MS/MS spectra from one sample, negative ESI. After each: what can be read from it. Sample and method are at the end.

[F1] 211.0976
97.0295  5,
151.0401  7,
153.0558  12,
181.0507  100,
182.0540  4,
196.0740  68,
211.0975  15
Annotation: The ion is C11H15O4-. Class: Phenols. (p = 1.00). CE 27.5.
Peak formulas, by exact mass: 211.0975 = precursor | 196.0740 = C10H12O4-• | 181.0507 = C9H9O4- (C2H6 lost) | 153.0558 = C8H9O3- (C3H6O lost) | 151.0401 = C8H7O3- (C3H8O lost) | 97.0295 = C5H5O2-

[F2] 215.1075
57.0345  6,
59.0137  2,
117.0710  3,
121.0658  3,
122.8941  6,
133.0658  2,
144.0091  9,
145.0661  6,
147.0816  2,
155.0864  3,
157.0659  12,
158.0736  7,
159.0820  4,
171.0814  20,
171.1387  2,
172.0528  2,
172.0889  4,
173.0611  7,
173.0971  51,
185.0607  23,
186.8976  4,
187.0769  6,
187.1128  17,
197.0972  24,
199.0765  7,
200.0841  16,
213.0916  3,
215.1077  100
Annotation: The ion is C14H15O2-. (p = 1.00). CE 27.5.
Peak formulas, by exact mass: 215.1077 = precursor | 200.0841 = C13H12O2-• | 199.0765 = C13H11O2- (CH4 lost) | 197.0972 = C14H13O- (H2O lost) | 187.1128 = C13H15O- (CO lost) | 187.0769 = C12H11O2- (C2H4 lost) | 185.0607 = C12H9O2- (C2H6 lost) | 173.0971 = C12H13O- (C2H2O lost) | 173.0611 = C11H9O2- (C3H6 lost) | 171.0814 = C12H11O- (C2H4O lost) | 159.0820 = C11H11O- (C3H4O lost) | 158.0736 = C11H10O-• | 157.0659 = C11H9O- (C3H6O lost) | 155.0864 = C12H11- (C2H4O2 lost) | 147.0816 = C10H11O- (C4H4O lost) | 145.0661 = C10H9O- (C4H6O lost) | 133.0658 = C9H9O- (C5H6O lost) | 121.0658 = C8H9O- (C6H6O lost) | 117.0710 = C9H9- (C5H6O2 lost) | 59.0137 = C2H3O2- | 57.0345 = C3H5O-

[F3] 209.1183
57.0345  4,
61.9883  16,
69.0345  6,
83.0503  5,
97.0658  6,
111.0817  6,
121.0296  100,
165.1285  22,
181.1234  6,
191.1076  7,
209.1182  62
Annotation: The ion is C12H17O3-. (p = 1.00). CE 27.5.
Peak formulas, by exact mass: 209.1182 = precursor | 191.1076 = C12H15O2- (H2O lost) | 181.1234 = C11H17O2- (CO lost) | 165.1285 = C11H17O- (CO2 lost) | 121.0296 = C7H5O2- (C5H12O lost) | 111.0817 = C7H11O- (C5H6O2 lost) | 97.0658 = C6H9O- | 83.0503 = C5H7O- | 69.0345 = C4H5O- | 57.0345 = C3H5O-

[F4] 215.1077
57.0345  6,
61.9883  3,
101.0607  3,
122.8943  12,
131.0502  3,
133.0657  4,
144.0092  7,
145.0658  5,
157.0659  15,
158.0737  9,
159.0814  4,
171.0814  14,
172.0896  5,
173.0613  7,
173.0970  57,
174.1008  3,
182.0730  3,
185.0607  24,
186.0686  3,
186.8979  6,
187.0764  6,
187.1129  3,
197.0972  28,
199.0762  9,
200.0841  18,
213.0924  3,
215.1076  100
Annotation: The ion is C14H15O2-. (p = 1.00). CE 27.5.
Peak formulas, by exact mass: 215.1076 = precursor | 200.0841 = C13H12O2-• | 199.0762 = C13H11O2- (CH4 lost) | 197.0972 = C14H13O- (H2O lost) | 187.1129 = C13H15O- (CO lost) | 187.0764 = C12H11O2- (C2H4 lost) | 185.0607 = C12H9O2- (C2H6 lost) | 173.0970 = C12H13O- (C2H2O lost) | 173.0613 = C11H9O2- (C3H6 lost) | 171.0814 = C12H11O- (C2H4O lost) | 159.0814 = C11H11O- (C3H4O lost) | 158.0737 = C11H10O-• | 157.0659 = C11H9O- (C3H6O lost) | 145.0658 = C10H9O- (C4H6O lost) | 133.0657 = C9H9O- (C5H6O lost) | 131.0502 = C9H7O- (C5H8O lost) | 101.0607 = C5H9O2- | 57.0345 = C3H5O-

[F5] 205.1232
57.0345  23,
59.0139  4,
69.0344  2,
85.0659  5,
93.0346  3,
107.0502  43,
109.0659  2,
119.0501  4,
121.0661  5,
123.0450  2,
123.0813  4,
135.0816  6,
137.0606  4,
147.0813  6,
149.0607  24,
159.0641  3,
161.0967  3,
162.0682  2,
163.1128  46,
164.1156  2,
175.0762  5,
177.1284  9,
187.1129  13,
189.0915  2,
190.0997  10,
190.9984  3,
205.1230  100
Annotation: The ion is C13H17O2-. (p = 1.00). CE 27.5.
Peak formulas, by exact mass: 205.1230 = precursor | 190.0997 = C12H14O2-• | 187.1129 = C13H15O- (H2O lost) | 177.1284 = C12H17O- (CO lost) | 175.0762 = C11H11O2- (C2H6 lost) | 163.1128 = C11H15O- (C2H2O lost) | 149.0607 = C9H9O2- (C4H8 lost) | 147.0813 = C10H11O- (C3H6O lost) | 137.0606 = C8H9O2- (C5H8 lost) | 135.0816 = C9H11O- (C4H6O lost) | 123.0813 = C8H11O- (C5H6O lost) | 123.0450 = C7H7O2- (C6H10 lost) | 121.0661 = C8H9O- (C5H8O lost) | 119.0501 = C8H7O- (C5H10O lost) | 109.0659 = C7H9O- (C6H8O lost) | 107.0502 = C7H7O- (C6H10O lost) | 93.0346 = C6H5O- | 85.0659 = C5H9O- | 69.0344 = C4H5O- | 59.0139 = C2H3O2- | 57.0345 = C3H5O-

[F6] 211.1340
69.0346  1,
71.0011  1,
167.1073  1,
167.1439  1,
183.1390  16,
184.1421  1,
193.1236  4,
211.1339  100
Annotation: The ion is C12H19O3-. Class: Fatty Acyls. (p = 1.00). CE 27.5.
Peak formulas, by exact mass: 211.1339 = precursor | 193.1236 = C12H17O2- (H2O lost) | 183.1390 = C11H19O2- (CO lost) | 167.1439 = C11H19O- (CO2 lost) | 167.1073 = C10H15O2- (C2H4O lost) | 69.0346 = C4H5O-

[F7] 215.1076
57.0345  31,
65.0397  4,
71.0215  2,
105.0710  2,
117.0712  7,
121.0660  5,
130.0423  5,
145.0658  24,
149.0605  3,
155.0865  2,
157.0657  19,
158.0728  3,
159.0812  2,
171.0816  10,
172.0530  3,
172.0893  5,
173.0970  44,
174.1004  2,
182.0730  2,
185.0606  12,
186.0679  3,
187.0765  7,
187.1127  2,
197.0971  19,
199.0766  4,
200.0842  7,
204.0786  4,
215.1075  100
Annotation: The ion is C14H15O2-. (p = 1.00). CE 27.5.
Peak formulas, by exact mass: 215.1075 = precursor | 200.0842 = C13H12O2-• | 199.0766 = C13H11O2- (CH4 lost) | 197.0971 = C14H13O- (H2O lost) | 187.1127 = C13H15O- (CO lost) | 187.0765 = C12H11O2- (C2H4 lost) | 185.0606 = C12H9O2- (C2H6 lost) | 173.0970 = C12H13O- (C2H2O lost) | 172.0893 = C12H12O-• | 171.0816 = C12H11O- (C2H4O lost) | 159.0812 = C11H11O- (C3H4O lost) | 157.0657 = C11H9O- (C3H6O lost) | 155.0865 = C12H11- (C2H4O2 lost) | 149.0605 = C9H9O2- (C5H6 lost) | 145.0658 = C10H9O- (C4H6O lost) | 130.0423 = C9H6O-• | 121.0660 = C8H9O- (C6H6O lost) | 117.0712 = C9H9- (C5H6O2 lost) | 105.0710 = C8H9- | 65.0397 = C5H5- | 57.0345 = C3H5O-

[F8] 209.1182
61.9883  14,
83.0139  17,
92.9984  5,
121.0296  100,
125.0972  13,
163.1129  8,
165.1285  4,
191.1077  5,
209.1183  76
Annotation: The ion is C12H17O3-. (p = 1.00). CE 27.5.
Peak formulas, by exact mass: 209.1183 = precursor | 191.1077 = C12H15O2- (H2O lost) | 165.1285 = C11H17O- (CO2 lost) | 163.1129 = C11H15O- (CH2O2 lost) | 125.0972 = C8H13O- (C4H4O2 lost) | 121.0296 = C7H5O2- (C5H12O lost) | 83.0139 = C4H3O2-

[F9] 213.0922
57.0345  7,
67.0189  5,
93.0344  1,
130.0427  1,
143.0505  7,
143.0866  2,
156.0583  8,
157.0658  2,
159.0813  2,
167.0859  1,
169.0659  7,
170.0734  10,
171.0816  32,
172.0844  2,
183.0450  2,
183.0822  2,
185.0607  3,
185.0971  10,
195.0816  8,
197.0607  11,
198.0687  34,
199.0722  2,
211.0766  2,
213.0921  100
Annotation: The ion is C14H13O2-. (p = 1.00). CE 27.5.
Peak formulas, by exact mass: 213.0921 = precursor | 198.0687 = C13H10O2-• | 197.0607 = C13H9O2- (CH4 lost) | 195.0816 = C14H11O- (H2O lost) | 185.0971 = C13H13O- (CO lost) | 185.0607 = C12H9O2- (C2H4 lost) | 183.0822 = C13H11O- (CH2O lost) | 183.0450 = C12H7O2- (C2H6 lost) | 171.0816 = C12H11O- (C2H2O lost) | 170.0734 = C12H10O-• | 169.0659 = C12H9O- (C2H4O lost) | 159.0813 = C11H11O- (C3H2O lost) | 157.0658 = C11H9O- (C3H4O lost) | 156.0583 = C11H8O-• | 143.0866 = C11H11- (C3H2O2 lost) | 143.0505 = C10H7O- (C4H6O lost) | 93.0344 = C6H5O- | 67.0189 = C4H3O- | 57.0345 = C3H5O-

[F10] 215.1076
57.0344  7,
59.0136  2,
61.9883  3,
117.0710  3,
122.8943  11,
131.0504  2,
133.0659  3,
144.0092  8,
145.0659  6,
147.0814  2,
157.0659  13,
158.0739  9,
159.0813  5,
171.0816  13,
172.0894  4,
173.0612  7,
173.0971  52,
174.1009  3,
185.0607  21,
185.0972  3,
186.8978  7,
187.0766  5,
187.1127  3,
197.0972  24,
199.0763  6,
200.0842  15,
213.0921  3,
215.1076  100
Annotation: The ion is C14H15O2-. (p = 1.00). CE 27.5.
Peak formulas, by exact mass: 215.1076 = precursor | 200.0842 = C13H12O2-• | 199.0763 = C13H11O2- (CH4 lost) | 197.0972 = C14H13O- (H2O lost) | 187.1127 = C13H15O- (CO lost) | 187.0766 = C12H11O2- (C2H4 lost) | 185.0972 = C13H13O- (CH2O lost) | 185.0607 = C12H9O2- (C2H6 lost) | 173.0971 = C12H13O- (C2H2O lost) | 173.0612 = C11H9O2- (C3H6 lost) | 171.0816 = C12H11O- (C2H4O lost) | 159.0813 = C11H11O- (C3H4O lost) | 158.0739 = C11H10O-• | 157.0659 = C11H9O- (C3H6O lost) | 147.0814 = C10H11O- (C4H4O lost) | 145.0659 = C10H9O- (C4H6O lost) | 133.0659 = C9H9O- (C5H6O lost) | 131.0504 = C9H7O- (C5H8O lost) | 117.0710 = C9H9- (C5H6O2 lost) | 59.0136 = C2H3O2- | 57.0344 = C3H5O-

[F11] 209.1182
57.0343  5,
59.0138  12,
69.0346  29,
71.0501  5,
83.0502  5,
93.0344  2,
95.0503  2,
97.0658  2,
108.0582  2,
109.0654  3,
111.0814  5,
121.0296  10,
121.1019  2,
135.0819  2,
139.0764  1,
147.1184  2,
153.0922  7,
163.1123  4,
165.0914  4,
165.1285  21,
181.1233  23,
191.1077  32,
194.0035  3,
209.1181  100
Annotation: The ion is C12H17O3-. (p = 1.00). CE 27.5.
Peak formulas, by exact mass: 209.1181 = precursor | 191.1077 = C12H15O2- (H2O lost) | 181.1233 = C11H17O2- (CO lost) | 165.1285 = C11H17O- (CO2 lost) | 153.0922 = C9H13O2- (C3H4O lost) | 147.1184 = C11H15- (CH2O3 lost) | 139.0764 = C8H11O2- (C4H6O lost) | 135.0819 = C9H11O- (C3H6O2 lost) | 121.1019 = C9H13- (C3H4O3 lost) | 121.0296 = C7H5O2- (C5H12O lost) | 111.0814 = C7H11O- (C5H6O2 lost) | 109.0654 = C7H9O- | 97.0658 = C6H9O- | 95.0503 = C6H7O- | 93.0344 = C6H5O- | 83.0502 = C5H7O- | 71.0501 = C4H7O- | 69.0346 = C4H5O- | 59.0138 = C2H3O2- | 57.0343 = C3H5O-

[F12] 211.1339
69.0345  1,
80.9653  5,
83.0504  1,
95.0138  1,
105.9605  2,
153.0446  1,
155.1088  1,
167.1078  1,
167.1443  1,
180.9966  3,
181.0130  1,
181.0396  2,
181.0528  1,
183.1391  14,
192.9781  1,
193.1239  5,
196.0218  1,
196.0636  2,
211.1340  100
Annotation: The ion is C12H19O3-. (p = 0.99). CE 27.5.
Peak formulas, by exact mass: 211.1340 = precursor | 193.1239 = C12H17O2- (H2O lost) | 183.1391 = C11H19O2- (CO lost) | 167.1443 = C11H19O- (CO2 lost) | 167.1078 = C10H15O2- (C2H4O lost) | 155.1088 = C9H15O2- (C3H4O lost) | 95.0138 = C5H3O2- | 83.0504 = C5H7O- | 69.0345 = C4H5O-

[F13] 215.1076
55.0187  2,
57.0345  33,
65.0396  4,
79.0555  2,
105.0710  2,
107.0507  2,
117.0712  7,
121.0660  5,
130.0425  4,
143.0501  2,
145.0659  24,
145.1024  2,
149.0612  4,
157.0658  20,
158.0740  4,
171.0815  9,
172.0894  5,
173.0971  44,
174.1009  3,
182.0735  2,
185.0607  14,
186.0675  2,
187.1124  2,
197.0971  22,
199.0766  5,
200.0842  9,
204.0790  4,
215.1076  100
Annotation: The ion is C14H15O2-. (p = 1.00). CE 27.5.
Peak formulas, by exact mass: 215.1076 = precursor | 200.0842 = C13H12O2-• | 199.0766 = C13H11O2- (CH4 lost) | 197.0971 = C14H13O- (H2O lost) | 187.1124 = C13H15O- (CO lost) | 185.0607 = C12H9O2- (C2H6 lost) | 173.0971 = C12H13O- (C2H2O lost) | 172.0894 = C12H12O-• | 171.0815 = C12H11O- (C2H4O lost) | 157.0658 = C11H9O- (C3H6O lost) | 149.0612 = C9H9O2- (C5H6 lost) | 145.1024 = C11H13- (C3H2O2 lost) | 145.0659 = C10H9O- (C4H6O lost) | 143.0501 = C10H7O- (C4H8O lost) | 130.0425 = C9H6O-• | 121.0660 = C8H9O- (C6H6O lost) | 117.0712 = C9H9- (C5H6O2 lost) | 107.0507 = C7H7O- | 105.0710 = C8H9- | 79.0555 = C6H7- | 65.0396 = C5H5- | 57.0345 = C3H5O- | 55.0187 = C3H3O-

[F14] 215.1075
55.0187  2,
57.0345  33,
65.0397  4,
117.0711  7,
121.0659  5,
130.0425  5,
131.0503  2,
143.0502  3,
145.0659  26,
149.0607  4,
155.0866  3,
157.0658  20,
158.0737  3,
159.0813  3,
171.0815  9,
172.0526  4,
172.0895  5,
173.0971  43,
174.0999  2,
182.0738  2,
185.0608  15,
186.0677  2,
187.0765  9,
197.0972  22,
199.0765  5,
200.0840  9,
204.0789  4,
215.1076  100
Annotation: The ion is C14H15O2-. (p = 1.00). CE 27.5.
Peak formulas, by exact mass: 215.1076 = precursor | 200.0840 = C13H12O2-• | 199.0765 = C13H11O2- (CH4 lost) | 197.0972 = C14H13O- (H2O lost) | 187.0765 = C12H11O2- (C2H4 lost) | 185.0608 = C12H9O2- (C2H6 lost) | 173.0971 = C12H13O- (C2H2O lost) | 172.0895 = C12H12O-• | 171.0815 = C12H11O- (C2H4O lost) | 159.0813 = C11H11O- (C3H4O lost) | 157.0658 = C11H9O- (C3H6O lost) | 155.0866 = C12H11- (C2H4O2 lost) | 149.0607 = C9H9O2- (C5H6 lost) | 145.0659 = C10H9O- (C4H6O lost) | 143.0502 = C10H7O- (C4H8O lost) | 131.0503 = C9H7O- (C5H8O lost) | 130.0425 = C9H6O-• | 121.0659 = C8H9O- (C6H6O lost) | 117.0711 = C9H9- (C5H6O2 lost) | 65.0397 = C5H5- | 57.0345 = C3H5O- | 55.0187 = C3H3O-

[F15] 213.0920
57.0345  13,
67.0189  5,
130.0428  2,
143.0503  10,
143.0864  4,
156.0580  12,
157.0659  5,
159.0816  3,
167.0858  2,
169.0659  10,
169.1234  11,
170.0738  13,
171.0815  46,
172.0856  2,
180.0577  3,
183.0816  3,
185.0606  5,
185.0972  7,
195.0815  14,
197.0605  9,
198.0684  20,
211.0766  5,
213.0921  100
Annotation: The ion is C14H13O2-. (p = 1.00). CE 27.5.
Peak formulas, by exact mass: 213.0921 = precursor | 198.0684 = C13H10O2-• | 197.0605 = C13H9O2- (CH4 lost) | 195.0815 = C14H11O- (H2O lost) | 185.0972 = C13H13O- (CO lost) | 185.0606 = C12H9O2- (C2H4 lost) | 183.0816 = C13H11O- (CH2O lost) | 171.0815 = C12H11O- (C2H2O lost) | 170.0738 = C12H10O-• | 169.0659 = C12H9O- (C2H4O lost) | 159.0816 = C11H11O- (C3H2O lost) | 157.0659 = C11H9O- (C3H4O lost) | 156.0580 = C11H8O-• | 143.0864 = C11H11- (C3H2O2 lost) | 143.0503 = C10H7O- (C4H6O lost) | 67.0189 = C4H3O- | 57.0345 = C3H5O-

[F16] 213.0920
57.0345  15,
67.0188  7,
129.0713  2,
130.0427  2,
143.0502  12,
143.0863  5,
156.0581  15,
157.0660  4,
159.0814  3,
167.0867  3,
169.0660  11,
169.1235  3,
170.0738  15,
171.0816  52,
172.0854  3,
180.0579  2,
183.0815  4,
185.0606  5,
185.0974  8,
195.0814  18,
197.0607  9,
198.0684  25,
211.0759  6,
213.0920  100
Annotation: The ion is C14H13O2-. (p = 1.00). CE 27.5.
Peak formulas, by exact mass: 213.0920 = precursor | 198.0684 = C13H10O2-• | 197.0607 = C13H9O2- (CH4 lost) | 195.0814 = C14H11O- (H2O lost) | 185.0974 = C13H13O- (CO lost) | 185.0606 = C12H9O2- (C2H4 lost) | 183.0815 = C13H11O- (CH2O lost) | 171.0816 = C12H11O- (C2H2O lost) | 170.0738 = C12H10O-• | 169.0660 = C12H9O- (C2H4O lost) | 167.0867 = C13H11- (CH2O2 lost) | 159.0814 = C11H11O- (C3H2O lost) | 157.0660 = C11H9O- (C3H4O lost) | 156.0581 = C11H8O-• | 143.0863 = C11H11- (C3H2O2 lost) | 143.0502 = C10H7O- (C4H6O lost) | 129.0713 = C10H9- (C4H4O2 lost) | 67.0188 = C4H3O- | 57.0345 = C3H5O-

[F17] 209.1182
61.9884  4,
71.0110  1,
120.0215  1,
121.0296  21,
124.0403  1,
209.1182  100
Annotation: The ion is C12H17O3-. (p = 1.00). CE 27.5.
Peak formulas, by exact mass: 209.1182 = precursor | 121.0296 = C7H5O2- (C5H12O lost)

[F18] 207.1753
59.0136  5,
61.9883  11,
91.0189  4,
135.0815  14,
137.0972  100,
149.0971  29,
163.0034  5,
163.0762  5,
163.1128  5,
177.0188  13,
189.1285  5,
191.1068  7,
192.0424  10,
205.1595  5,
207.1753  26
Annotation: The ion is C14H23O-. (p = 0.96). CE 27.5.
Peak formulas, by exact mass: 207.1753 = precursor | 163.1128 = C11H15O- (C3H8 lost) | 149.0971 = C10H13O- (C4H10 lost) | 137.0972 = C9H13O- (C5H10 lost) | 135.0815 = C9H11O- (C5H12 lost)

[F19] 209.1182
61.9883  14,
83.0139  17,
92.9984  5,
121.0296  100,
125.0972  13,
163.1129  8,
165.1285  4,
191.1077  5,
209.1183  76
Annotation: The ion is C12H17O3-. (p = 1.00). CE 27.5.
Peak formulas, by exact mass: 209.1183 = precursor | 191.1077 = C12H15O2- (H2O lost) | 165.1285 = C11H17O- (CO2 lost) | 163.1129 = C11H15O- (CH2O2 lost) | 125.0972 = C8H13O- (C4H4O2 lost) | 121.0296 = C7H5O2- (C5H12O lost) | 83.0139 = C4H3O2-

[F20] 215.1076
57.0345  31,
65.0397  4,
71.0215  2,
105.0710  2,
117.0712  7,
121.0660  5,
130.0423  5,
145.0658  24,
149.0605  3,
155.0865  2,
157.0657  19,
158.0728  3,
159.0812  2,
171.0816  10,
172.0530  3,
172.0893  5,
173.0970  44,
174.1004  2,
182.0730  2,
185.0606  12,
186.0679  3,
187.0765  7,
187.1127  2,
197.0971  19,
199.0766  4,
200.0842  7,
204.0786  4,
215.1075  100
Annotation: The ion is C14H15O2-. (p = 1.00). CE 27.5.
Peak formulas, by exact mass: 215.1075 = precursor | 200.0842 = C13H12O2-• | 199.0766 = C13H11O2- (CH4 lost) | 197.0971 = C14H13O- (H2O lost) | 187.1127 = C13H15O- (CO lost) | 187.0765 = C12H11O2- (C2H4 lost) | 185.0606 = C12H9O2- (C2H6 lost) | 173.0970 = C12H13O- (C2H2O lost) | 172.0893 = C12H12O-• | 171.0816 = C12H11O- (C2H4O lost) | 159.0812 = C11H11O- (C3H4O lost) | 157.0657 = C11H9O- (C3H6O lost) | 155.0865 = C12H11- (C2H4O2 lost) | 149.0605 = C9H9O2- (C5H6 lost) | 145.0658 = C10H9O- (C4H6O lost) | 130.0423 = C9H6O-• | 121.0660 = C8H9O- (C6H6O lost) | 117.0712 = C9H9- (C5H6O2 lost) | 105.0710 = C8H9- | 65.0397 = C5H5- | 57.0345 = C3H5O-

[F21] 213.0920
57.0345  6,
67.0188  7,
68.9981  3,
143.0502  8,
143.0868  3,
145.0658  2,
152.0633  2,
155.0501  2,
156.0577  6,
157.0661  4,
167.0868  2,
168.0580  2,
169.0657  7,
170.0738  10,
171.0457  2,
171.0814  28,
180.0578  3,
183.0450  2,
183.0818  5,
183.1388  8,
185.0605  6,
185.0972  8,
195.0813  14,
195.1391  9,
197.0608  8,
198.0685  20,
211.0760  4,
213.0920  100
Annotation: The ion is C14H13O2-. (p = 1.00). CE 27.5.
Peak formulas, by exact mass: 213.0920 = precursor | 198.0685 = C13H10O2-• | 197.0608 = C13H9O2- (CH4 lost) | 195.0813 = C14H11O- (H2O lost) | 185.0972 = C13H13O- (CO lost) | 185.0605 = C12H9O2- (C2H4 lost) | 183.0818 = C13H11O- (CH2O lost) | 183.0450 = C12H7O2- (C2H6 lost) | 180.0578 = C13H8O-• | 171.0814 = C12H11O- (C2H2O lost) | 171.0457 = C11H7O2- (C3H6 lost) | 170.0738 = C12H10O-• | 169.0657 = C12H9O- (C2H4O lost) | 167.0868 = C13H11- (CH2O2 lost) | 157.0661 = C11H9O- (C3H4O lost) | 156.0577 = C11H8O-• | 155.0501 = C11H7O- (C3H6O lost) | 145.0658 = C10H9O- (C4H4O lost) | 143.0868 = C11H11- (C3H2O2 lost) | 143.0502 = C10H7O- (C4H6O lost) | 68.9981 = C3HO2- | 67.0188 = C4H3O- | 57.0345 = C3H5O-

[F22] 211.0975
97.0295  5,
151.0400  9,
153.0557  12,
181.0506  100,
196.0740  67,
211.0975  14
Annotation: The ion is C11H15O4-. Class: Phenols. (p = 1.00). CE 27.5.
Peak formulas, by exact mass: 211.0975 = precursor | 196.0740 = C10H12O4-• | 181.0506 = C9H9O4- (C2H6 lost) | 153.0557 = C8H9O3- (C3H6O lost) | 151.0400 = C8H7O3- (C3H8O lost) | 97.0295 = C5H5O2-

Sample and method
Source given for the study: Helianthus annuus
MS platform: Q Exactive
Study: Reference metabolome of Helianthus annuus, several tissues, redundant spectra removed
